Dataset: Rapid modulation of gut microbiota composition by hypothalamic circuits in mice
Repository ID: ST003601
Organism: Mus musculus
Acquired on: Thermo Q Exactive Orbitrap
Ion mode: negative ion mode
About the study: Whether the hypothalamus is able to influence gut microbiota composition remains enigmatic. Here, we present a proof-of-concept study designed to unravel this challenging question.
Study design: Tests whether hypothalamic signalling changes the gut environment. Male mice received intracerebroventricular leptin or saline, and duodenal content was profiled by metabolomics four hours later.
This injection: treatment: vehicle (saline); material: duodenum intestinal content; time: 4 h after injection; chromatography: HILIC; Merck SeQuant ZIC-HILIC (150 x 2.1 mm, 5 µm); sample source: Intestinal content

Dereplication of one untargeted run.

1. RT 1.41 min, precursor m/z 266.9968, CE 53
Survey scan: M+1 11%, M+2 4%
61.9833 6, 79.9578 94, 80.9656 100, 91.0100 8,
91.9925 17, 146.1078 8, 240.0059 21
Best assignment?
The ion is C11H7O6S-.
Fragment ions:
- m/z 80.9656 HO3S-

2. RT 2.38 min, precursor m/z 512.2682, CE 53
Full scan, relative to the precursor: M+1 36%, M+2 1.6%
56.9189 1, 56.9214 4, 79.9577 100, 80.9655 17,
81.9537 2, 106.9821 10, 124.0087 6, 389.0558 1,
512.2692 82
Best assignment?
C26H42NO7S-; most likely C26H43NO7S as [M-H]-. No structure assigned. Class: Steroids and steroid derivatives.
Chance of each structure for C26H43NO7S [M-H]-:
- CC(C=CC(=O)NCCS(=O)(=O)O)C1CCC2C3C(O)C(O)C4CC(O)CCC4(C)C3CCC12C: 0.09
- CC(CCC(=O)NCCS(=O)(=O)O)C1CCC2C3C(O)C=C4CC(O)CCC4(C)C3CC(O)C12C (in silico): 0.04
- none of these: 0.87
Fragment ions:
- m/z 512.2692 C26H42NO7S- (precursor)
- m/z 80.9655 HO3S-

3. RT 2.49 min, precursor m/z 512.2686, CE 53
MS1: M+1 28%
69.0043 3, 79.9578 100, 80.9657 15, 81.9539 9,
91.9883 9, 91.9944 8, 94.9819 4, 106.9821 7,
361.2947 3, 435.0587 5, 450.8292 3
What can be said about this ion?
C26H42NO7S-; most likely C26H43NO7S as [M-H]-. No structure assigned. Class: Steroids and steroid derivatives.
Chance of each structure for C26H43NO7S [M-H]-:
- CC(C=CC(=O)NCCS(=O)(=O)O)C1CCC2C3C(O)C(O)C4CC(O)CCC4(C)C3CCC12C: 0.09
- CC(CCC(=O)NCCS(=O)(=O)O)C1CCC2C3C(O)C=C4CC(O)CCC4(C)C3CC(O)C12C (in silico): 0.04
- none of these: 0.87
Fragment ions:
- m/z 80.9657 HO3S-

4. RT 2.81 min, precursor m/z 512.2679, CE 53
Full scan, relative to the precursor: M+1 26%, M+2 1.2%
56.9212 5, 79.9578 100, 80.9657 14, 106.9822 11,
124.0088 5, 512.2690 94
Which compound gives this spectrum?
C26H42NO7S-; most likely C26H43NO7S as [M-H]-. No structure assigned.
Chance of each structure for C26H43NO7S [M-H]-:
- CC(C=CC(=O)NCCS(=O)(=O)O)C1CCC2C3C(O)C(O)C4CC(O)CCC4(C)C3CCC12C: 0.09
- CC(CCC(=O)NCCS(=O)(=O)O)C1CCC2C3C(O)C=C4CC(O)CCC4(C)C3CC(O)C12C (in silico): 0.04
- none of these: 0.87
Fragment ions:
- m/z 512.2690 C26H42NO7S- (precursor)
- m/z 80.9657 HO3S-

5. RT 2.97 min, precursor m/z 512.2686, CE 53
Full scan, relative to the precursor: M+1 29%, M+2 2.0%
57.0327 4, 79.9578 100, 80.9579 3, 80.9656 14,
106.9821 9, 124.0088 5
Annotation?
C26H42NO7S-; most likely C26H43NO7S as [M-H]-. No structure assigned.
Chance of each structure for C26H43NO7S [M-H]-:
- CC(C=CC(=O)NCCS(=O)(=O)O)C1CCC2C3C(O)C(O)C4CC(O)CCC4(C)C3CCC12C: 0.09
- CC(CCC(=O)NCCS(=O)(=O)O)C1CCC2C3C(O)C=C4CC(O)CCC4(C)C3CC(O)C12C (in silico): 0.04
- none of these: 0.87
Fragment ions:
- m/z 80.9656 HO3S-

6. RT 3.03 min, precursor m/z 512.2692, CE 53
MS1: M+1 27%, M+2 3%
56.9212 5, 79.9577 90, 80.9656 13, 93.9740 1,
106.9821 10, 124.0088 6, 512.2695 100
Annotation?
C26H42NO7S-; most likely C26H43NO7S as [M-H]-. No structure assigned.
Chance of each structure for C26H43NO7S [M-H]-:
- CC(C=CC(=O)NCCS(=O)(=O)O)C1CCC2C3C(O)C(O)C4CC(O)CCC4(C)C3CCC12C: 0.09
- CC(CCC(=O)NCCS(=O)(=O)O)C1CCC2C3C(O)C=C4CC(O)CCC4(C)C3CC(O)C12C (in silico): 0.04
- none of these: 0.87
Fragment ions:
- m/z 512.2695 C26H42NO7S- (precursor)
- m/z 80.9656 HO3S-

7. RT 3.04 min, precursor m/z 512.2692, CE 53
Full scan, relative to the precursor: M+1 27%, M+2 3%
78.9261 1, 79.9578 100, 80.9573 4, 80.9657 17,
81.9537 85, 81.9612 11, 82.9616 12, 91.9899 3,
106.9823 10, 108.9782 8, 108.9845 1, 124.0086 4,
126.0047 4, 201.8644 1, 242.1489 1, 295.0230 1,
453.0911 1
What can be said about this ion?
C26H42NO7S-; most likely C26H43NO7S as [M-H]-. No structure assigned. Class: Steroids and steroid derivatives.
Chance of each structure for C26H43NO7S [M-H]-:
- CC(C=CC(=O)NCCS(=O)(=O)O)C1CCC2C3C(O)C(O)C4CC(O)CCC4(C)C3CCC12C: 0.15
- CC(CCC(=O)NCCS(=O)(=O)O)C1CCC2C3C(O)C=C4CC(O)CCC4(C)C3CC(O)C12C (in silico): 0.03
- none of these: 0.82
Fragment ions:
- m/z 126.0047 CH4NO6-
- m/z 108.9782 CHO6-
- m/z 80.9657 HO3S-

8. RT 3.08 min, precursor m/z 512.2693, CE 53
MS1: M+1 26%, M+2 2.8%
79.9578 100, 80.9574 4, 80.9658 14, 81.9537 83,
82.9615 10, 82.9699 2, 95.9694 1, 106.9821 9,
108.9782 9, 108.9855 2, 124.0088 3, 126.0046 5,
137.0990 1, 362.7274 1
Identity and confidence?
C26H42NO7S-; most likely C26H43NO7S as [M-H]-. No structure assigned.
Chance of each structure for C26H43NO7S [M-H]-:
- CC(C=CC(=O)NCCS(=O)(=O)O)C1CCC2C3C(O)C(O)C4CC(O)CCC4(C)C3CCC12C: 0.15
- CC(CCC(=O)NCCS(=O)(=O)O)C1CCC2C3C(O)C=C4CC(O)CCC4(C)C3CC(O)C12C (in silico): 0.03
- none of these: 0.82
Fragment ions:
- m/z 126.0046 CH4NO6-
- m/z 108.9782 CHO6-
- m/z 80.9658 HO3S-

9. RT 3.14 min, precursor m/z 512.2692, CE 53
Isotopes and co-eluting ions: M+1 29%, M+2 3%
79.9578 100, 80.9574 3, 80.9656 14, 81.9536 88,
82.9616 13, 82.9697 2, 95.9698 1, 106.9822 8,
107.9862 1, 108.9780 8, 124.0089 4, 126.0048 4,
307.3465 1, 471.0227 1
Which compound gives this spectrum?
C26H42NO7S-; most likely C26H43NO7S as [M-H]-. No structure assigned. Class: Steroids and steroid derivatives.
Chance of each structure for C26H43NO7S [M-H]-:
- CC(C=CC(=O)NCCS(=O)(=O)O)C1CCC2C3C(O)C(O)C4CC(O)CCC4(C)C3CCC12C: 0.15
- CC(CCC(=O)NCCS(=O)(=O)O)C1CCC2C3C(O)C=C4CC(O)CCC4(C)C3CC(O)C12C (in silico): 0.03
- none of these: 0.82
Fragment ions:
- m/z 108.9780 CHO6-
- m/z 80.9656 HO3S-

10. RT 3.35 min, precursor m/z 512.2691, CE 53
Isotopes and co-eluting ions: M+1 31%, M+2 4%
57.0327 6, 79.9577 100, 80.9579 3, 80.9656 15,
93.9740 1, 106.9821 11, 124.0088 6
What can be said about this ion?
C26H42NO7S-; most likely C26H43NO7S as [M-H]-. No structure assigned.
Chance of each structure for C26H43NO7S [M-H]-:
- CC(C=CC(=O)NCCS(=O)(=O)O)C1CCC2C3C(O)C(O)C4CC(O)CCC4(C)C3CCC12C: 0.09
- CC(CCC(=O)NCCS(=O)(=O)O)C1CCC2C3C(O)C=C4CC(O)CCC4(C)C3CC(O)C12C (in silico): 0.04
- none of these: 0.87
Fragment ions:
- m/z 80.9656 HO3S-

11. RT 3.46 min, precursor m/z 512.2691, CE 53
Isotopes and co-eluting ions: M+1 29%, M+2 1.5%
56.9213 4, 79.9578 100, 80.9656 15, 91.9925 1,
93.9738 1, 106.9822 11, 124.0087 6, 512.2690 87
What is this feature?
C26H42NO7S-; most likely C26H43NO7S as [M-H]-. No structure assigned.
Chance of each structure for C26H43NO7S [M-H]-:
- CC(C=CC(=O)NCCS(=O)(=O)O)C1CCC2C3C(O)C(O)C4CC(O)CCC4(C)C3CCC12C: 0.09
- CC(CCC(=O)NCCS(=O)(=O)O)C1CCC2C3C(O)C=C4CC(O)CCC4(C)C3CC(O)C12C (in silico): 0.04
- none of these: 0.87
Fragment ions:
- m/z 512.2690 C26H42NO7S- (precursor)
- m/z 80.9656 HO3S-

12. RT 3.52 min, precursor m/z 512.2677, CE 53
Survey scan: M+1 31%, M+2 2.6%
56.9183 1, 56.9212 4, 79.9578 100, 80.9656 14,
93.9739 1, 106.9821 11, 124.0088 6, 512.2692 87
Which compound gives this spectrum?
C26H42NO7S-; most likely C26H43NO7S as [M-H]-. No structure assigned.
Chance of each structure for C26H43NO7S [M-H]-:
- CC(C=CC(=O)NCCS(=O)(=O)O)C1CCC2C3C(O)C(O)C4CC(O)CCC4(C)C3CCC12C: 0.09
- CC(CCC(=O)NCCS(=O)(=O)O)C1CCC2C3C(O)C=C4CC(O)CCC4(C)C3CC(O)C12C (in silico): 0.04
- none of these: 0.87
Fragment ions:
- m/z 512.2692 C26H42NO7S- (precursor)
- m/z 80.9656 HO3S-
